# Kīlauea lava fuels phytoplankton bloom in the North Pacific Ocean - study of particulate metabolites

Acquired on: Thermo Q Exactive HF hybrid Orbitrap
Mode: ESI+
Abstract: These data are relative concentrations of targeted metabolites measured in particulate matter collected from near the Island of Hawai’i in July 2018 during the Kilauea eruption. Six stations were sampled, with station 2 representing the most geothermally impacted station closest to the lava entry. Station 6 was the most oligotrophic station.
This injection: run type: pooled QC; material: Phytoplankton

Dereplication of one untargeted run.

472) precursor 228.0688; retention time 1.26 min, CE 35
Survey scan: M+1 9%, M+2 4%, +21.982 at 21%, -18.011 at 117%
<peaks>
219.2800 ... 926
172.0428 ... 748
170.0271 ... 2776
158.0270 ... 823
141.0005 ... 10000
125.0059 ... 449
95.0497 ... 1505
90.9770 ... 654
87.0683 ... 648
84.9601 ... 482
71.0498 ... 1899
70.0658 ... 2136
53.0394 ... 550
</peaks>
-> Ion C10H14NO3S+, likely [M+H]+ of C10H13NO3S; structure open.
Chance of each structure for C10H13NO3S [M+H]+: N-(3-oxobutyl)benzenesulfonamide, CC(=O)CCNS(=O)(=O)c1ccccc1: 0.16 | other: 0.84
Peaks: 172.0428 C7H10NO2S+ loss of C3H4O | 170.0271 C7H8NO2S+ loss of C3H6O | 158.0270 C6H8NO2S+ loss of C4H6O | 141.0005 C6H5O2S+ loss of C4H9NO | 125.0059 C6H5OS+ | 95.0497 C6H7O+ | 71.0498 C4H7O+ | 70.0658 C4H8N+ | 53.0394 C4H5+

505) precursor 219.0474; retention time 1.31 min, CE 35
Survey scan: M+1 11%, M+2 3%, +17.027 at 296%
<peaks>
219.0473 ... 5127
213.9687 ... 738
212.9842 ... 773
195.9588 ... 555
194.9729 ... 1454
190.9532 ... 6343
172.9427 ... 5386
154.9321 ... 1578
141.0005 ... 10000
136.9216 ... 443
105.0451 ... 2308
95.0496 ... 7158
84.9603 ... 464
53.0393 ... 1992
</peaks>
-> Diphenylsulfone, O=S(=O)(c1ccccc1)c1ccccc1; C12H10O2S, [M+H]+. No standard was run.
Chance of each structure for C12H10O2S [M+H]+: Diphenylsulfone, O=S(=O)(c1ccccc1)c1ccccc1: 0.94 | other: 0.06
Peaks: 219.0473 C12H11O2S+ precursor | 141.0005 C6H5O2S+ loss of C6H6 | 95.0496 C6H7O+ | 53.0393 C4H5+

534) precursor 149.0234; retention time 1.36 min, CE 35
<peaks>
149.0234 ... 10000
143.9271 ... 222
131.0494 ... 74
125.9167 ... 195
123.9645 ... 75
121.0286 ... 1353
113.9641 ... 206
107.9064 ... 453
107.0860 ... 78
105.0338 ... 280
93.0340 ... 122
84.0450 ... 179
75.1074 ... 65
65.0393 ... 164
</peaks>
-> Ion formula C8H5O3+; adduct and structure open.
Peaks: 149.0234 C8H5O3+ precursor | 121.0286 C7H5O2+ loss of CO | 105.0338 C7H5O+ loss of CO2 | 93.0340 C6H5O+ loss of C2O2 | 65.0393 C5H5+ loss of C3O3

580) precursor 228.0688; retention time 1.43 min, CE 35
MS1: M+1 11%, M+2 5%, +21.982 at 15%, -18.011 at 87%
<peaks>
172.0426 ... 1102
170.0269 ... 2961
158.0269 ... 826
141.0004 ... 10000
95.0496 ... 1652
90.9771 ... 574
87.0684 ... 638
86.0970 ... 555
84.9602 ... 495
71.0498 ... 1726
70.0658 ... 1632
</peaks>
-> Ion C10H14NO3S+, likely [M+H]+ of C10H13NO3S; structure open. Class: Benzene and substituted derivatives.
Chance of each structure for C10H13NO3S [M+H]+: N-(3-oxobutyl)benzenesulfonamide, CC(=O)CCNS(=O)(=O)c1ccccc1: 0.17 | other: 0.83
Peaks: 172.0426 C7H10NO2S+ loss of C3H4O | 170.0269 C7H8NO2S+ loss of C3H6O | 158.0269 C6H8NO2S+ loss of C4H6O | 141.0004 C6H5O2S+ loss of C4H9NO | 95.0496 C6H7O+ | 71.0498 C4H7O+ | 70.0658 C4H8N+

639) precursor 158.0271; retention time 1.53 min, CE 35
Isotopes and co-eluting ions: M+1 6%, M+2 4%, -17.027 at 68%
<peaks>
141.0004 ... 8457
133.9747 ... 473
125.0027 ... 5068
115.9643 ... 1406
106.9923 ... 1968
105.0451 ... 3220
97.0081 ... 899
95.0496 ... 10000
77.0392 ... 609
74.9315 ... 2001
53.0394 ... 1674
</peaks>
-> Ion formula C6H8NO2S+; adduct and structure open. Class: Benzene and substituted derivatives.
Peaks: 141.0004 C6H5O2S+ loss of NH3 | 95.0496 C6H7O+ loss of HNOS | 77.0392 C6H5+ loss of H3NO2S | 53.0394 C4H5+

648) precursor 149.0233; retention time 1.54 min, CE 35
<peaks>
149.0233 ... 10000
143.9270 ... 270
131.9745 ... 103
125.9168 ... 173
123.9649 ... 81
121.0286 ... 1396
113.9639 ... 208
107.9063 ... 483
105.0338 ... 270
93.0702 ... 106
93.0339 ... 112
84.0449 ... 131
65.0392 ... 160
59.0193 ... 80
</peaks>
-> Ion formula C8H5O3+; adduct and structure open.
Peaks: 149.0233 C8H5O3+ precursor | 121.0286 C7H5O2+ loss of CO | 105.0338 C7H5O+ loss of CO2 | 93.0339 C6H5O+ loss of C2O2 | 65.0392 C5H5+ loss of C3O3

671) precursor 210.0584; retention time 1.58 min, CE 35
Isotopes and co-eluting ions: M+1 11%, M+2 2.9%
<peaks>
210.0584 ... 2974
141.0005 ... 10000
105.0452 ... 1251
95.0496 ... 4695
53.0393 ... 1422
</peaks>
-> Ion formula C10H12NO2S+; adduct and structure open. Class: Benzene and substituted derivatives.
Peaks: 210.0584 C10H12NO2S+ precursor | 141.0005 C6H5O2S+ loss of C4H7N | 95.0496 C6H7O+ | 53.0393 C4H5+

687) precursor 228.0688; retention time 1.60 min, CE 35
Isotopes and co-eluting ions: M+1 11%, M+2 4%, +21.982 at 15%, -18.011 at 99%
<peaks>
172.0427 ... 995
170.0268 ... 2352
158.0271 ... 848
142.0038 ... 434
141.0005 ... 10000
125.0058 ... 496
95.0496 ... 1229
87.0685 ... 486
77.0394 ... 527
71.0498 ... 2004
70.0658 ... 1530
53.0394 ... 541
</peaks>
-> Ion C10H14NO3S+, likely [M+H]+ of C10H13NO3S; structure open. Class: Benzene and substituted derivatives.
Chance of each structure for C10H13NO3S [M+H]+: N-(3-oxobutyl)benzenesulfonamide, CC(=O)CCNS(=O)(=O)c1ccccc1: 0.17 | other: 0.83
Peaks: 172.0427 C7H10NO2S+ loss of C3H4O | 170.0268 C7H8NO2S+ loss of C3H6O | 158.0271 C6H8NO2S+ loss of C4H6O | 141.0005 C6H5O2S+ loss of C4H9NO | 125.0058 C6H5OS+ | 95.0496 C6H7O+ | 77.0394 C6H5+ | 71.0498 C4H7O+ | 70.0658 C4H8N+ | 53.0394 C4H5+
